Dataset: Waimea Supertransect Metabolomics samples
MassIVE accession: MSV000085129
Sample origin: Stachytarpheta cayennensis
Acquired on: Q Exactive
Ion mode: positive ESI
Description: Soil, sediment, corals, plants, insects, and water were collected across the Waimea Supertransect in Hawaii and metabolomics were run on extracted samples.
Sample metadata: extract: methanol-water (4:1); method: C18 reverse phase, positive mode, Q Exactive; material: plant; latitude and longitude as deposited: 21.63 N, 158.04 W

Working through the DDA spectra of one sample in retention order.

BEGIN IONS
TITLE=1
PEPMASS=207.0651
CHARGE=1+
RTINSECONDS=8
91.0547 181
119.0494 203 C8H7O+
147.0440 999 C9H7O2+
151.0752 43 C9H11O2+
161.1325 33
165.0546 320 C9H9O3+
175.0389 724 C10H7O3+
179.0705 48 C10H11O3+
193.0495 827 C10H9O4+
207.0651 453 C11H11O4+ precursor
END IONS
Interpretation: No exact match. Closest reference: IsoFerulic acid, COc1ccc(C=CC(=O)O)cc1O ([M+H-H2O]+ 177.0546), shifted by +30.0106 (+CH2O). (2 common, 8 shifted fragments) That gives C11H11O4+. The scaffold is a hypothesis.

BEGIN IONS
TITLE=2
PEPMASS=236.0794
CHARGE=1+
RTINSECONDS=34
149.0112 999 C5H6KN2O+
162.0427 362 C6H9KN3+
176.0583 193 C7H11KN3+
177.0661 169
192.0897 110 C8H15KN3+
236.0794 884 C9H15KN3O2+ precursor
END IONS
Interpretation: The ion is C9H15KN3O2+. Another ion of the same compound would help confirm this. Confidence 0.95.

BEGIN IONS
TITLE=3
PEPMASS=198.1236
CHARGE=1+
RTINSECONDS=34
95.0608 999 C5H7N2+
154.1339 496 C8H16N3+
198.1237 120 C9H16N3O2+ precursor
END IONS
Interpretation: The ion is C9H16N3O2+. Confidence 0.98.
Chance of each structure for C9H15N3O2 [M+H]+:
0.28 Hercynine, C[N+](C)(C)C(Cc1cnc[nH]1)C(=O)[O-]
0.72 other

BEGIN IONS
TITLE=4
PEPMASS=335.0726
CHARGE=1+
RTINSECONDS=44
81.0341 150 C5H5O+
98.9846 999 H4O4P+
109.0287 174 C6H5O2+
127.0392 66 C6H7O3+
163.0601 68 C6H11O5+
173.0209 245 C3H10O6P+
214.9623 45
261.0368 270 C6H14O9P+
335.0718 50 C9H20O11P+ precursor
END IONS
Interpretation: C9H20O11P+; most likely C9H19O11P as [M+H]+. No structure assigned. Confidence 1.00.
Chance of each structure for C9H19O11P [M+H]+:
0.39 Glycerylphosphoinositol, O=P(O)(OCC(O)CO)OC1C(O)C(O)C(O)C(O)C1O
0.04 O=P(O)(OCC(O)CO)OC1OC(CO)C(O)C(O)C1O
0.03 O=P(O)(OC(CO)CO)OC1C(O)C(O)C(O)C(O)C1O (in silico)
0.54 other

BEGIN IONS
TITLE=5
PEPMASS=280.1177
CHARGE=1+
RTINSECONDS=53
87.0446 302 C4H7O2+
158.0600 30 C10H8NO+
176.0706 166 C10H10NO2+
194.0812 464 C10H12NO3+
280.1178 999 C14H18NO5+ precursor
END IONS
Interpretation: The ion is C14H18NO5+. Confidence 0.99.

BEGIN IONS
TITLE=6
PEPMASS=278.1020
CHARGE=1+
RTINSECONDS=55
87.0446 339 C4H7O2+
148.0757 32 C9H10NO+
174.0549 65 C10H8NO2+
192.0654 671 C10H10NO3+
236.9987 30
278.1021 999 C14H16NO5+ precursor
END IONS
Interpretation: The ion is C14H16NO5+. Confidence 0.99.

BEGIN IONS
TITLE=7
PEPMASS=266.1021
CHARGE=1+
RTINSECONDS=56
120.0443 72 C7H6NO+
148.0392 92 C8H6NO2+
152.0705 200 C8H10NO2+
162.0549 203 C9H8NO2+
192.0654 196 C10H10NO3+
196.0967 560 C10H14NO3+
206.0810 420 C11H12NO3+
224.0915 999 C11H14NO4+
238.1072 995 C12H16NO4+
266.1021 573 C13H16NO5+ precursor
END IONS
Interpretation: C13H16NO5+; most likely C13H15NO5 as [M+H]+. No structure assigned. Confidence 0.71.

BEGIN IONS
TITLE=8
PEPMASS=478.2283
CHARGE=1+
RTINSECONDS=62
173.0965 38
175.1116 46 C12H15O+
189.1279 53 C13H17O+
199.1120 76 C14H15O+
203.1063 582 C13H15O2+
205.1222 110 C13H17O2+
217.1221 999 C14H17O2+
235.1326 215 C14H19O3+
245.1169 891 C15H17O3+
263.1275 600
END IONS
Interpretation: C21H36NO11+; most likely C21H32O11 as [M+NH4]+. No structure assigned. Confidence 0.95.

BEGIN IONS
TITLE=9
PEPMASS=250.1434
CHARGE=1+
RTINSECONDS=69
87.0445 128 C4H7O2+
132.0808 224 C9H10N+
164.1069 217 C10H14NO+
185.9268 20
203.9368 18
208.9439 40
218.1178 38 C13H16NO2+
226.9229 22
226.9548 26
250.1435 999 C14H20NO3+ precursor
END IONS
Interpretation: The ion is C14H20NO3+. Confidence 0.94.

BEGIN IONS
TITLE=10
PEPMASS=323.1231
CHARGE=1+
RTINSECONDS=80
158.0599 25
190.0864 76 C11H12NO2+
208.0968 631 C11H14NO3+
234.1119 92 C13H16NO3+
261.1232 73 C14H17N2O3+
277.1177 82
279.1338 437 C14H19N2O4+
305.1128 149 C15H17N2O5+
306.0971 408 C15H16NO6+
323.1235 999 C15H19N2O6+ precursor
END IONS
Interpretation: C15H19N2O6+; most likely C15H18N2O6 as [M+H]+. No structure assigned. Confidence 0.72.

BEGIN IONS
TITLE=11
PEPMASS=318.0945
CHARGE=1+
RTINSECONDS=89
230.0784 41 C11H13NNaO3+
234.1122 275 C13H16NO3+
238.0829 136
248.9922 30
256.0941 999 C13H15NNaO3+
288.0849 45 C13H15NNaO5+
318.0956 78 C14H17NNaO6+ precursor
END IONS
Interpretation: The ion is C14H17NNaO6+. Another ion of the same compound would help confirm this. Confidence 0.96.

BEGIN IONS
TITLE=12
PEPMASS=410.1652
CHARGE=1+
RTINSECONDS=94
81.0706 103 C6H9+
91.0547 88 C7H7+
109.0650 247 C7H9O+
133.0649 157 C9H9O+
149.0597 606 C9H9O2+
151.0753 464 C9H11O2+
177.0542 58 C10H9O3+
195.0651 999 C10H11O4+
213.0756 602 C10H13O5+
231.0860 367 C10H15O6+
END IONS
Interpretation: C16H28NO11+; most likely C16H24O11 as [M+NH4]+. No structure assigned. Confidence 0.98.
Chance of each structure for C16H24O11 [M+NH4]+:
0.22 CC1C(O)C2OC(=O)C3C(OC4OC(CO)C(O)C(O)C4O)OCC1(O)C23
0.78 other

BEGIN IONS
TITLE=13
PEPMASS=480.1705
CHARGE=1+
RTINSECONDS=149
75.0447 51 C3H7O2+
83.0497 105 C5H7O+
85.0289 999 C4H5O2+
97.0288 80 C5H5O2+
111.0442 80 C6H7O2+
129.0547 516 C6H9O3+
137.0232 52 C7H5O3+
147.0652 119 C6H11O4+
155.0339 150 C7H7O4+
169.0494 75 C8H9O4+
END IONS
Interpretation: C19H30NO13+; most likely C19H26O13 as [M+NH4]+. No structure assigned. Confidence 1.00.

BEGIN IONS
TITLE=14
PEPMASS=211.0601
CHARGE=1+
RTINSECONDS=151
105.0703 185 C8H9+
109.0651 447 C7H9O+
137.0595 287 C8H9O2+
141.0201 179
147.0440 284 C9H7O2+
150.0255 326
165.0546 480 C9H9O3+
175.0389 999 C10H7O3+
179.0335 197 C9H7O4+
193.0497 313 C10H9O4+
END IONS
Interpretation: The ion is C10H11O5+. Confidence 1.00.

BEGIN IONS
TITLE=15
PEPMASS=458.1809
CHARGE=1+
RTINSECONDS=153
87.0449 45 C4H7O2+
148.0757 143 C9H10NO+
234.1123 999 C13H16NO3+
408.1450 102 C23H22NO6+
426.1552 37
440.1713 42 C24H26NO7+
458.1806 140 C24H28NO8+ precursor
END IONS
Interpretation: Tentative composition C24H28NO8+. Confidence 0.78.

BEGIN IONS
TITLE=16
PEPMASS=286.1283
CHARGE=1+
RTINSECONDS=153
123.0444 39
191.0340 99 C10H7O4+
209.0443 999 C10H9O5+
227.0549 200 C10H11O6+
241.0704 230 C11H13O6+
END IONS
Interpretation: The ion is C13H20NO6+. Confidence 1.00.

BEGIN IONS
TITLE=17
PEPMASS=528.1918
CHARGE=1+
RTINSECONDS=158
153.0545 190 C8H9O3+
167.0701 51 C9H11O3+
170.0571 63
185.0807 999 C9H13O4+
194.0572 49
197.0810 65 C10H13O4+
209.0807 151 C11H13O4+
227.0910 113 C11H15O5+
263.0908 68
281.1016 76 C14H17O6+
END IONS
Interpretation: The ion is C20H34NO15+. Confidence 0.98.

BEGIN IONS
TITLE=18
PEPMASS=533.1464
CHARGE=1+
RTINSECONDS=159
159.0439 95 C10H7O2+
177.0541 79 C10H9O3+
191.0697 390 C11H11O3+
195.0657 104 C10H11O4+
287.0742 63 C10H16NaO8+
314.0608 146 C11H15NaO9+•
465.1725 118
497.1246 157
515.1725 82
533.1454 999 C20H30NaO15+ precursor
END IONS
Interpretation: C20H30NaO15+; most likely C20H30O15 as [M+Na]+. No structure assigned. Another ion of the same compound would help confirm this. Confidence 0.91.

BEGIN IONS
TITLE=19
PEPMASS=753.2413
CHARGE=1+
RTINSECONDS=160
85.0288 25 C4H5O2+
217.0477 39 C10H10NaO4+
347.0957 57 C12H20NaO10+
365.1058 98 C12H22NaO11+
429.1398 36 C19H25O11+
509.1480 170 C18H30NaO15+
511.1479 37
527.1577 146 C18H32NaO16+
591.1899 43 C23H36NaO16+
753.2418 999 C29H46NaO21+ precursor
END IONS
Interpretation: C29H46NaO21+; most likely C29H46O21 as [M+Na]+. No structure assigned. Confidence 0.96.

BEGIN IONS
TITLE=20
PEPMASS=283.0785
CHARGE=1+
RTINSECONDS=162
89.0602 41 C4H9O2+
149.0210 310 C6H6NaO3+
151.0392 37
247.0576 250
251.0524 999 C10H12NaO6+
265.0680 244 C11H14NaO6+
283.0786 536 C11H16NaO7+ precursor
END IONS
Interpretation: C11H16NaO7+; most likely C11H16O7 as [M+Na]+. No structure assigned. Confidence 0.98.

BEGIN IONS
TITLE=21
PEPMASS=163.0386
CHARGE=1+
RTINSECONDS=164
77.0392 106 C6H5+
79.0548 619 C6H7+
85.0288 74
91.0545 37
95.0496 278
107.0495 698 C7H7O+
131.0492 47
135.0441 999 C8H7O2+
139.9823 51
163.0387 705 C9H7O3+ precursor
END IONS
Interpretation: The ion is C9H7O3+. Confidence 1.00.

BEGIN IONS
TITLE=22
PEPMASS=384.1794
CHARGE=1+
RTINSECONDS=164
174.0919 111 C11H12NO+
175.0991 999 C11H13NO+•
176.1071 271 C11H14NO+
188.1066 261 C12H14NO+
202.0860 319 C12H12NO2+
308.1648 346 C20H22NO2+
334.1431 544
352.1545 435 C21H22NO4+
366.1695 280 C22H24NO4+
384.1805 330 C22H26NO5+ precursor
END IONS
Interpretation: C22H26NO5+; most likely C22H25NO5 as [M+H]+. No structure assigned. Confidence 0.95.

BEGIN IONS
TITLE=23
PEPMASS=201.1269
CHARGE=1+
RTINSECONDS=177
105.0702 90 C8H9+
128.9509 180
129.9520 139
131.0854 109 C10H11+
145.1011 243 C11H13+
159.1168 175 C12H15+
173.0962 139 C12H13O+
173.1324 180 C13H17+
186.1036 175 C13H14O+•
201.1273 999 C14H17O+ precursor
END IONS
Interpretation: The ion is C14H17O+. Confidence 0.99.

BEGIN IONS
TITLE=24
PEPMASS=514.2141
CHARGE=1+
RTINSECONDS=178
85.0289 626 C4H5O2+
97.0288 484 C5H5O2+
105.0186 758 C3H5O4+
109.0286 325 C6H5O2+
122.0272 309
127.0390 869 C6H7O3+
145.0495 344 C6H9O4+
213.1273 747 C15H17O+
231.0498 345 C9H11O7+
231.1378 999 C15H19O2+
END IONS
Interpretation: C20H36NO14+; most likely C20H32O14 as [M+NH4]+. No structure assigned. Confidence 0.95.

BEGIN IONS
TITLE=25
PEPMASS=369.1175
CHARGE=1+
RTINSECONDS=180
119.0857 162 C9H11+
159.0440 598 C10H7O2+
175.0390 200 C10H7O3+
175.1482 390 C13H19+
177.0546 229 C10H9O3+
189.0544 435 C11H9O3+
191.0702 999 C11H11O3+
195.0654 125 C10H11O4+
207.0651 734 C11H11O4+
369.1167 572 C17H21O9+ precursor
END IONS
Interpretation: Formula only (level 4): C17H20O9, [M+H]+.

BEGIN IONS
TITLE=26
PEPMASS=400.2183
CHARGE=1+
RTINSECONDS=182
85.0290 748 C4H5O2+
87.0446 444 C4H7O2+
97.0288 779 C5H5O2+
115.0392 999 C5H7O3+
127.0391 291 C6H7O3+
133.0496 646 C5H9O4+
145.0495 479 C6H9O4+
150.0761 107 C5H12NO4+
163.0598 90 C6H11O5+
192.1021 82 C11H14NO2+
END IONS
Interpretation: C16H34NO10+; most likely C16H30O10 as [M+NH4]+. No structure assigned. Confidence 0.98.
Chance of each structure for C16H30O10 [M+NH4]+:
0.13 CC(C)CCOC1OC(COC2OCC(O)C(O)C2O)C(O)C(O)C1O
0.07 CCCCCOC1OC(COC2OCC(O)C(O)C2O)C(O)C(O)C1O (in silico)
0.80 other

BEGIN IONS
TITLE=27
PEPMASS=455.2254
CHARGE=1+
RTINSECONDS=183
154.1300 9
181.0492 63 C9H9O4+
201.0376 22 C6H10NaO6+
203.0534 29 C6H12NaO6+
252.9784 11
275.1611 106
277.1771 244 C15H26NaO3+
293.1717 10
355.1713 12
455.2251 999 C21H36NaO9+ precursor
END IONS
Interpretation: C21H36NaO9+; most likely C21H36O9 as [M+Na]+. No structure assigned. Confidence 0.90.

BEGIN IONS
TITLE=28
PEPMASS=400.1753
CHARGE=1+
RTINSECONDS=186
149.0597 127 C9H9O2+
177.0543 185 C10H9O3+
190.0863 143 C11H12NO2+
191.0700 125 C11H11O3+
191.0935 126 C11H13NO2+•
192.1018 273 C11H14NO2+
322.1455 85
354.1693 155
382.1651 96 C22H24NO5+
400.1749 999 C22H26NO6+ precursor
END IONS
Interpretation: The ion is C22H26NO6+. Confidence 1.00.

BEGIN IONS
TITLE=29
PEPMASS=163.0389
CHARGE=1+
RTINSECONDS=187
79.0549 269 C6H7+
91.0546 177 C7H7+
107.0494 170 C7H7O+
107.0858 257
117.0699 140
131.0493 226
135.0441 804 C8H7O2+
135.0804 220
140.0298 130
163.0385 999 C9H7O3+ precursor
END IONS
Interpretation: The ion is C9H7O3+. Confidence 1.00.

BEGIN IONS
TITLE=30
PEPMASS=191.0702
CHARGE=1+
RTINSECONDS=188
79.0548 39
95.0495 45
103.0545 68 C8H7+
119.0856 71 C9H11+
131.0491 194 C9H7O+
135.0803 34 C9H11O+
159.0439 999 C10H7O2+
191.0701 751 C11H11O3+ precursor
END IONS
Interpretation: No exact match. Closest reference: IsoFerulic acid, COc1ccc(C=CC(=O)O)cc1O ([M+H-H2O]+ 177.0546), shifted by +14.0157 (+CH2). 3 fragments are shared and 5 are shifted. Ion formula C11H11O3+. The scaffold is a hypothesis.
